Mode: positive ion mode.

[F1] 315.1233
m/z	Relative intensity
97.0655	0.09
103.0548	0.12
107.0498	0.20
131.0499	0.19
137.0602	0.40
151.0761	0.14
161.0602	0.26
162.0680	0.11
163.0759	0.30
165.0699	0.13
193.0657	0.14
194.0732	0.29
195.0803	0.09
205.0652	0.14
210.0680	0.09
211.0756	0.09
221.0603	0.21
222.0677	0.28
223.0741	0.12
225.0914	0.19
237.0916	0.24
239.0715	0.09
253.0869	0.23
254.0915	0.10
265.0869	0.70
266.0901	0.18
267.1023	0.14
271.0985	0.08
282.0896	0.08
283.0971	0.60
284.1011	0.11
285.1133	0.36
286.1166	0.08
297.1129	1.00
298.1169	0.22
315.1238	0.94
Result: Main product ions: 297.1129 C18H17O4+, 265.0869 C17H13O3+. Composition C18H19O5+; not identified further. (p = 1.00). It comes off at 7.4 min.

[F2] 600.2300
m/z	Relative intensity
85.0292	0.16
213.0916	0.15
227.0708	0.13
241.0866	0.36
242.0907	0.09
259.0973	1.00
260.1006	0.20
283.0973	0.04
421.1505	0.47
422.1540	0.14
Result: Peaks explained: 421.1505 C21H25O9+, 259.0973 C15H15O4+. Likely formula C27H34O14 ([M+NH4]+, ion C27H38NO14+). (p = 1.00). It comes off at 7.4 min.

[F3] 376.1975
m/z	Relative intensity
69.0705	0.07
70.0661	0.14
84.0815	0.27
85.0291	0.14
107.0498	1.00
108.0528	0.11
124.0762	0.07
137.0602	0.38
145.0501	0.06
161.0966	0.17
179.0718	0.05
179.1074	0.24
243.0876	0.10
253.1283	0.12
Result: Fragment formulas: 243.0876 C11H15O6+, 179.1074 C11H15O2+, 161.0966 C11H13O+, 137.0602 C8H9O2+, 107.0498 C7H7O+, 85.0291 C4H5O2+. Composition C17H30NO8+; not identified further. (p = 1.00). It comes off at 7.4 min.

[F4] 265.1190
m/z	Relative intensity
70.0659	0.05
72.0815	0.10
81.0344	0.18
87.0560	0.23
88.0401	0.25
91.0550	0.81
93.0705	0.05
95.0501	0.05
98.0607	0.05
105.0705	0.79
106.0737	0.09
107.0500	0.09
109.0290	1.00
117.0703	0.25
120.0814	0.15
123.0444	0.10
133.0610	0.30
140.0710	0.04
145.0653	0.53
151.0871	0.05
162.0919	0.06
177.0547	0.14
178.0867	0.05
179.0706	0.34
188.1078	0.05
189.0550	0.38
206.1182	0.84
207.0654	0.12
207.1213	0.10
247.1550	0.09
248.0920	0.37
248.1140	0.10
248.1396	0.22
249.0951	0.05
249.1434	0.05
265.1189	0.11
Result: Assigned ions: 206.1182 C12H16NO2+, 109.0290 C6H5O2+, 105.0705 C8H9+, 91.0550 C7H7+. Composition C13H17N2O4+; not identified further. (p = 0.98). It comes off at 7.4 min.

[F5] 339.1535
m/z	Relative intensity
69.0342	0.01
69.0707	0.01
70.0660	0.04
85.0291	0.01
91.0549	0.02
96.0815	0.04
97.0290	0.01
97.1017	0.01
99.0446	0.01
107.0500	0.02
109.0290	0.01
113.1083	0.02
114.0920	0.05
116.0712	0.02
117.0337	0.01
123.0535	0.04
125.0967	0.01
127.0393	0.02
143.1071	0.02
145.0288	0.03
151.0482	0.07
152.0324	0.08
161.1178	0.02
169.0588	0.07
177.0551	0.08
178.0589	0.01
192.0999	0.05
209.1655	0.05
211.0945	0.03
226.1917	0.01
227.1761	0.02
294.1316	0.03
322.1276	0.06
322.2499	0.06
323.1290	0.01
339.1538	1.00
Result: Peaks explained: 322.1276 C14H21NNaO6+, 177.0551 C10H9O3+, 169.0588 C5H10N2NaO3+, 152.0324 C5H7NNaO3+, 151.0482 C5H8N2NaO2+, 114.0920 C6H12NO+. Likely formula C14H24N2O6 ([M+Na]+, ion C14H24N2NaO6+). Likely class: Carboxylic acids and derivatives. (p = 0.99). It comes off at 7.4 min.

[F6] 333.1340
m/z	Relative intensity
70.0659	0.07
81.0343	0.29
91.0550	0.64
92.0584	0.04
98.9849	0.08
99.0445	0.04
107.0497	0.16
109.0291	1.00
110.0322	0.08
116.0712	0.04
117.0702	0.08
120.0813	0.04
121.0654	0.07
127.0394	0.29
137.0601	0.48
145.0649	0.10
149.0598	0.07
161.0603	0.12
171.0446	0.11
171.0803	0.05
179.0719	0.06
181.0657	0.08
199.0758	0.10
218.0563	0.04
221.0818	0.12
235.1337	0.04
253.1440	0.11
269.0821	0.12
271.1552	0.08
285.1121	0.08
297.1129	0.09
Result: Fragment formulas: 137.0601 C8H9O2+, 109.0291 C6H5O2+, 91.0550 C7H7+, 81.0343 C5H5O+. Composition C18H21O6+; not identified further. (p = 0.99). It comes off at 7.4 min.

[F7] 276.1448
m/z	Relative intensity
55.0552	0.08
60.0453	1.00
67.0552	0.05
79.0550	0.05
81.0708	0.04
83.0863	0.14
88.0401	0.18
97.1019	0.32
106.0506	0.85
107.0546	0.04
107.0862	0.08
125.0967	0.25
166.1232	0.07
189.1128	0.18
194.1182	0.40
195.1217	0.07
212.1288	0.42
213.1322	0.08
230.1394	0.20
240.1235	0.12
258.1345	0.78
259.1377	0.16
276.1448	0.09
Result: Likely formula C12H21NO6 ([M+H]+, ion C12H22NO6+). (p = 1.00). It comes off at 7.5 min.
Ranked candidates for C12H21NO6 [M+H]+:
- O=C(O)CCCCCCCC(=O)NC(CO)C(=O)O (in silico) 0.14
- other 0.86

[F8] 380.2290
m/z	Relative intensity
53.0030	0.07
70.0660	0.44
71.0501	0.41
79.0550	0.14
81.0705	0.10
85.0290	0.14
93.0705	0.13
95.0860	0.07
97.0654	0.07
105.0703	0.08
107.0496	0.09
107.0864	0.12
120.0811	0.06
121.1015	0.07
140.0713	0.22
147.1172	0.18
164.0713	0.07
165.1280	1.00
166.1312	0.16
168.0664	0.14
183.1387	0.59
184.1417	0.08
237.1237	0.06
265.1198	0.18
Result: Peaks explained: 183.1387 C11H19O2+, 168.0664 C8H10NO3+, 165.1280 C11H17O+, 147.1172 C11H15+, 79.0550 C6H7+, 71.0501 C4H7O+. Composition C17H34NO8+; not identified further. (p = 0.97). It comes off at 7.5 min.

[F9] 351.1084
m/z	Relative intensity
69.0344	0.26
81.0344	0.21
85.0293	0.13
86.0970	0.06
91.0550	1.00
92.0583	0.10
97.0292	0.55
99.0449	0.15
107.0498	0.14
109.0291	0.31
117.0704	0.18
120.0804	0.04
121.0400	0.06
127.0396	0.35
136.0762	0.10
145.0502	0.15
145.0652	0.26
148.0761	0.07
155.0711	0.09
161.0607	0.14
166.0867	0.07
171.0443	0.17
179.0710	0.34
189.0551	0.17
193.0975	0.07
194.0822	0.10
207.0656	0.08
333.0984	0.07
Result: Assigned ions: 179.0710 C10H11O3+, 127.0396 C6H7O3+, 109.0291 C6H5O2+, 97.0292 C5H5O2+, 91.0550 C7H7+, 69.0344 C4H5O+. Composition C17H19O8+; not identified further. (p = 0.99). It comes off at 7.5 min.

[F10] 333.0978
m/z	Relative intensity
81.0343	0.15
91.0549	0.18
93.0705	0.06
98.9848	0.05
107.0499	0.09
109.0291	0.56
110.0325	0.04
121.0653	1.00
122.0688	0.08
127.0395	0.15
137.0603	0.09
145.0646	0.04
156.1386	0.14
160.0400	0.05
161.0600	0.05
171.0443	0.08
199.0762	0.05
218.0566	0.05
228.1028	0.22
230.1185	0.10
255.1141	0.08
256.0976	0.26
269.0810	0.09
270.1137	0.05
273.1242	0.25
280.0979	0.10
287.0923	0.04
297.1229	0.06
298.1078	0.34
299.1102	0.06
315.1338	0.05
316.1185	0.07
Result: Composition C17H17O7+; not identified further. This ion alone may not settle the call. (p = 0.94). It comes off at 7.5 min.

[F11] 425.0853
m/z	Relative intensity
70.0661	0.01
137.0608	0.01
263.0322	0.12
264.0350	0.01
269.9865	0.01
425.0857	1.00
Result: Likely formula C17H22O10 ([M+K]+, ion C17H22KO10+). This ion alone may not settle the call. (p = 0.91). It comes off at 7.5 min.

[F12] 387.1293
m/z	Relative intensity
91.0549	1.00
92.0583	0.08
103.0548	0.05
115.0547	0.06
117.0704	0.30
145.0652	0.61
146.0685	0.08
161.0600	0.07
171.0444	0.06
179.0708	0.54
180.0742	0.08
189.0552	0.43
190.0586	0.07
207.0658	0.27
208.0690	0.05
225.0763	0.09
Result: Main product ions: 179.0708 C10H11O3+, 145.0652 C10H9O+, 91.0549 C7H7+. Likely formula C17H22O10 ([M+H]+, ion C17H23O10+). (p = 0.99). It comes off at 7.5 min.

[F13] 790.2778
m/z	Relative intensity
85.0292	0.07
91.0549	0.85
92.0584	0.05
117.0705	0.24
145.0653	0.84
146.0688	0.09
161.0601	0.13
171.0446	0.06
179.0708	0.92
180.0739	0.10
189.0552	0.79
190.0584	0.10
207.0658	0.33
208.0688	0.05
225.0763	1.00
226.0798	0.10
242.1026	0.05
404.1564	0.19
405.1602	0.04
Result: Likely formula C17H22O10 ([2M+NH4]+, ion C34H48NO20+). This ion alone may not settle the call. (p = 0.90). It comes off at 7.5 min.

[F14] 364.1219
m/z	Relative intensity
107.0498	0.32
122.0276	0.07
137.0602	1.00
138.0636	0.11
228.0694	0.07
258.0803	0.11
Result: Assigned ions: 258.0803 C11H16NO4S+, 137.0602 C8H9O2+, 107.0498 C7H7O+. Likely formula C18H21NO5S ([M+H]+, ion C18H22NO5S+). (p = 0.97). It comes off at 7.5 min.

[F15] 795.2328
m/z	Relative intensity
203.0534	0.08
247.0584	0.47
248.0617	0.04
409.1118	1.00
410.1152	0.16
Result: Assigned ions: 409.1118 C17H22NaO10+, 247.0584 C11H12NaO5+, 203.0534 C6H12NaO6+. Composition C34H44NaO20+; not identified further. (p = 0.97). It comes off at 7.5 min.

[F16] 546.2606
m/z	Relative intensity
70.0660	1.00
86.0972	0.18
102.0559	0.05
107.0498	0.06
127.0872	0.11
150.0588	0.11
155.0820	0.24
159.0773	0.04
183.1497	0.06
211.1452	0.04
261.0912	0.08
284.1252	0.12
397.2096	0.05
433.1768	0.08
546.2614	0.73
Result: Assigned ions: 284.1252 C12H18N3O5+, 155.0820 C7H11N2O2+, 150.0588 C5H12NO2S+, 127.0872 C6H11N2O+, 86.0972 C5H12N+, 70.0660 C4H8N+. Likely formula C23H39N5O8S ([M+H]+, ion C23H40N5O8S+). Likely class: Polypeptides. (p = 0.99). It comes off at 7.5 min.

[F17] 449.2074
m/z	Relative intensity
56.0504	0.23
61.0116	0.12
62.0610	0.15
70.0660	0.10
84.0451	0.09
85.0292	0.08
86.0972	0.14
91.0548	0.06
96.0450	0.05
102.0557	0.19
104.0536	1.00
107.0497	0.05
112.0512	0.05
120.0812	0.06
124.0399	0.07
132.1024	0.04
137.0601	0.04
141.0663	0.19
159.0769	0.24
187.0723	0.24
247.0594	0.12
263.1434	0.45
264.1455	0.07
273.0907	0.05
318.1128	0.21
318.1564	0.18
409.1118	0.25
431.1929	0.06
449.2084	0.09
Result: Fragments: 263.1434 C11H23N2O3S+, 187.0723 C7H11N2O4+, 104.0536 C4H10NS+. Likely formula C18H32N4O7S ([M+H]+, ion C18H33N4O7S+). (p = 0.98). It comes off at 7.5 min.

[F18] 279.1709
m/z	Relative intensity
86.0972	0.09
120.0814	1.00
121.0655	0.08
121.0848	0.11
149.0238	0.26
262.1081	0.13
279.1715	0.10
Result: Fragments: 149.0238 C8H5O3+, 121.0655 C8H9O+, 120.0814 C8H10N+, 86.0972 C5H12N+. Likely formula C15H22N2O3 ([M+H]+, ion C15H23N2O3+). (p = 0.95). It comes off at 7.5 min.

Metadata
Sample origin: Cyrtopodium glutiniferum
Acquired on: Q Exactive Plus
Study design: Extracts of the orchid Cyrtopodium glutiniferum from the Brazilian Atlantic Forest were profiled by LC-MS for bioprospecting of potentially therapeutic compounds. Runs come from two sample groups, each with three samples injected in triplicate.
Preparation in this study: Orchid extracts analysed on a Q Exactive Plus mass spectrometer.
Data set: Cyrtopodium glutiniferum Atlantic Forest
